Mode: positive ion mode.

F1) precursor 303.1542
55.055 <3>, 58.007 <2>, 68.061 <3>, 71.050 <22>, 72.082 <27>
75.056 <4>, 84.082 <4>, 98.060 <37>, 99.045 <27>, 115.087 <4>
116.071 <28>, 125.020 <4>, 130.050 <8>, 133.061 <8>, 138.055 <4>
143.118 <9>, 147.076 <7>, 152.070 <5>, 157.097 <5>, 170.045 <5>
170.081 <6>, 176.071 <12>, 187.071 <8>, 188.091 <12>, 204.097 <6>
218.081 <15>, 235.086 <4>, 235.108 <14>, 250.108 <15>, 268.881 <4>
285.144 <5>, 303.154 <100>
Composition C13H23N2O6+; not identified further. Retention 2.2 min.
Candidates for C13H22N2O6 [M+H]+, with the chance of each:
  18% Mycosporine glutaminol, COC1=C(NC(CO)CCC(N)=O)CC(O)(CO)CC1=O
  82% something else
Annotated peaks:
  m/z 55.055 C4H7+
  m/z 71.050 C4H7O+
  m/z 72.082 C4H10N+
  m/z 75.056 C2H7N2O+
  m/z 84.082 C5H10N+
  m/z 98.060 C5H8NO+
  m/z 99.045 C5H7O2+
  m/z 115.087 C5H11N2O+
  m/z 116.071 C5H10NO2+
  m/z 130.050 C5H8NO3+
  m/z 133.061 C4H9N2O3+
  m/z 138.055 C7H8NO2+
  m/z 143.118 C7H15N2O+
  m/z 147.076 C5H11N2O3+
  m/z 157.097 C7H13N2O2+
  m/z 170.045 C7H8NO4+
  m/z 170.081 C8H12NO3+
  m/z 176.071 C10H10NO2+
  m/z 187.071 C7H11N2O4+
  m/z 235.108 C12H15N2O3+ loss of CH8O3
  m/z 250.108 C13H16NO4+ loss of 2 H2O + NH3
  m/z 303.154 C13H23N2O6+ precursor

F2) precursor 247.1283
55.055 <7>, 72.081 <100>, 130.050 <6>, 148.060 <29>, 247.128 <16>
Val-Glu, C10H18N2O5, [M+H]+, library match (level 2). SMILES CC(C)C(N)C(=O)NC(CCC(=O)O)C(=O)O. (Carboxylic acids and derivatives). Retention 2.2 min.
Annotated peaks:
  m/z 55.055 C4H7+
  m/z 72.081 C4H10N+ valine immonium
  m/z 130.050 C5H8NO3+
  m/z 148.060 C5H10NO4+ (*NC(CCC(=O)O)C(=O)O)
  m/z 247.128 C10H19N2O5+ precursor

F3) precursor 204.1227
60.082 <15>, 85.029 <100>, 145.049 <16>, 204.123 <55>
Composition C9H18NO4+; not identified further. Class: Carboxylic acids and derivatives. Retention 2.2 min.
Annotated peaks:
  m/z 60.082 C3H10N+
  m/z 85.029 C4H5O2+
  m/z 145.049 C6H9O4+ loss of C3H9N
  m/z 204.123 C9H18NO4+ precursor

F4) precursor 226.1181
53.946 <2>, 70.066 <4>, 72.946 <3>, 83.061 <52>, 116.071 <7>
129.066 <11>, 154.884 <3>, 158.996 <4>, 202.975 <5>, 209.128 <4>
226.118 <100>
C10H16N3O3+; most likely C10H15N3O3 as [M+H]+. No structure assigned. Class: Carboxylic acids and derivatives. Retention 2.3 min.
Candidates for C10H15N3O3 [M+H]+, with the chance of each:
  17% NC1=NC(C(=O)N2CCCC2C(=O)O)CC1 (in silico)
  83% something else
Annotated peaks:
  m/z 70.066 C4H8N+
  m/z 83.061 C4H7N2+
  m/z 116.071 C5H10NO2+
  m/z 129.066 C5H9N2O2+ loss of C5H7NO
  m/z 226.118 C10H16N3O3+ precursor

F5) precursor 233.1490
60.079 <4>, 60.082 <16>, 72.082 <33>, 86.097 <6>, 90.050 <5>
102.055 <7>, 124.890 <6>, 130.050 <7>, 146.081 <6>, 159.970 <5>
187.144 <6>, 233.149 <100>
Composition C10H21N2O4+; not identified further. Class: Carboxylic acids and derivatives. Retention 2.3 min.
Annotated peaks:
  m/z 60.082 C3H10N+
  m/z 72.082 C4H10N+
  m/z 86.097 C5H12N+
  m/z 102.055 C4H8NO2+
  m/z 130.050 C5H8NO3+
  m/z 146.081 C6H12NO3+ loss of C4H9NO
  m/z 187.144 C9H19N2O2+ loss of CH2O2
  m/z 233.149 C10H21N2O4+ precursor

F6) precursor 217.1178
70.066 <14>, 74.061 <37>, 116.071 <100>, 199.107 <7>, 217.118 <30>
[M+H]+ of H-thr-pro-oh (C9H16N2O4); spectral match. OC(C)C(N)C(=O)N1CCCC1C(=O)O Isomers are not excluded. Belongs to Organic acids and derivatives / Carboxylic acids and derivatives. Retention 2.3 min.
Annotated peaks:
  m/z 70.066 C4H8N+ pyrrolinium (proline/pyrrolidine immonium)
  m/z 74.061 C3H8NO+
  m/z 116.071 C5H10NO2+ (*N1CCCC1C(=O)O)
  m/z 199.107 C9H15N2O3+ loss of H2O
  m/z 217.118 C9H17N2O4+ precursor

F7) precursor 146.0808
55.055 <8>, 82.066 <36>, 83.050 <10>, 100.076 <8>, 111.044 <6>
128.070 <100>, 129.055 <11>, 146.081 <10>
Composition C6H12NO3+; not identified further. Retention 2.3 min.
Annotated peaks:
  m/z 55.055 C4H7+ loss of C2H5NO3
  m/z 82.066 C5H8N+ loss of CH2O2 + H2O
  m/z 83.050 C5H7O+ loss of CH5NO2
  m/z 100.076 C5H10NO+ loss of CH2O2
  m/z 111.044 C6H7O2+ loss of H2O + NH3
  m/z 128.070 C6H10NO2+ loss of H2O
  m/z 129.055 C6H9O3+ loss of NH3
  m/z 146.081 C6H12NO3+ precursor

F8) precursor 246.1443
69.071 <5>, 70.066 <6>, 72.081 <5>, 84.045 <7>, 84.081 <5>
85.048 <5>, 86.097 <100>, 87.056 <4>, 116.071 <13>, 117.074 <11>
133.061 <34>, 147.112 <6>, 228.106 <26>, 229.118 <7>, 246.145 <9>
C10H20N3O4+; most likely C10H19N3O4 as [M+H]+. No structure assigned. Class: Carboxylic acids and derivatives. Retention 2.3 min.
Candidates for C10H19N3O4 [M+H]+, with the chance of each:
  21% Ile-Asn, CCC(C)C(N)C(=O)NC(CC(N)=O)C(=O)O
  79% something else
Annotated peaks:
  m/z 69.071 C5H9+
  m/z 70.066 C4H8N+
  m/z 72.081 C4H10N+
  m/z 84.045 C4H6NO+
  m/z 84.081 C5H10N+
  m/z 86.097 C5H12N+
  m/z 87.056 C3H7N2O+
  m/z 116.071 C5H10NO2+
  m/z 133.061 C4H9N2O3+
  m/z 147.112 C6H15N2O2+ loss of C4H5NO2
  m/z 229.118 C10H17N2O4+ loss of NH3
  m/z 246.145 C10H20N3O4+ precursor

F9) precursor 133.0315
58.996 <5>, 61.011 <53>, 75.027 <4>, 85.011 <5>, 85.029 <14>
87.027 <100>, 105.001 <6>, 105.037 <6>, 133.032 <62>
C5H9O2S+; most likely C5H8O2S as [M+H]+. No structure assigned. Class: Lactones. Retention 2.3 min.
Candidates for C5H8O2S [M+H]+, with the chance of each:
  42% 3-methylsulfanyloxolan-2-one, CSC1CCOC1=O
  58% something else
Annotated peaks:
  m/z 58.996 C2H3S+ loss of C3H6O2
  m/z 61.011 C2H5S+ loss of C3H4O2
  m/z 75.027 C3H7S+ loss of C2H2O2
  m/z 85.011 C4H5S+ loss of CH4O2
  m/z 85.029 C4H5O2+ loss of CH4S
  m/z 87.027 C4H7S+ loss of CH2O2
  m/z 105.001 C3H5O2S+ loss of C2H4
  m/z 105.037 C4H9OS+ loss of CO
  m/z 133.032 C5H9O2S+ precursor

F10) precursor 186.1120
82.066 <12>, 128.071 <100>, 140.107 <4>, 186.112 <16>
Composition C9H16NO3+; not identified further. Class: Carboxylic acids and derivatives. Retention 2.4 min.
Annotated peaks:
  m/z 82.066 C5H8N+
  m/z 128.071 C6H10NO2+ loss of C3H6O
  m/z 140.107 C8H14NO+ loss of CH2O2
  m/z 186.112 C9H16NO3+ precursor

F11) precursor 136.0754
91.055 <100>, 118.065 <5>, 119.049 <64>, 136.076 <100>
Composition C8H10NO+; not identified further. Possibly formed in the source. Retention 2.4 min.
Annotated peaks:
  m/z 91.055 C7H7+ loss of CH3NO
  m/z 118.065 C8H8N+ loss of H2O
  m/z 119.049 C8H7O+ loss of NH3
  m/z 136.076 C8H10NO+ precursor

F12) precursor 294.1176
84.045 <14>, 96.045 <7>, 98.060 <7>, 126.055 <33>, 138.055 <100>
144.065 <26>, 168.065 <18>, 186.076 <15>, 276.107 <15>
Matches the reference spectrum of N-Acetylmuramic Acid. Formula C11H19NO8, ion [M+H]+, structure CC(OC1C(O)C(CO)OC(O)C1NC(C)=O)C(=O)O. Belongs to Organic oxygen compounds / Organooxygen compounds. Retention 2.4 min.
Annotated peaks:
  m/z 84.045 C4H6NO+
  m/z 96.045 C5H6NO+
  m/z 98.060 C5H8NO+
  m/z 126.055 C6H8NO2+
  m/z 138.055 C7H8NO2+
  m/z 144.065 C6H10NO3+
  m/z 168.065 C8H10NO3+
  m/z 186.076 C8H12NO4+

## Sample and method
MS platform: Q Exactive
Sample: method: iterative inclusion list acquisition; material: sewage sludge
Study: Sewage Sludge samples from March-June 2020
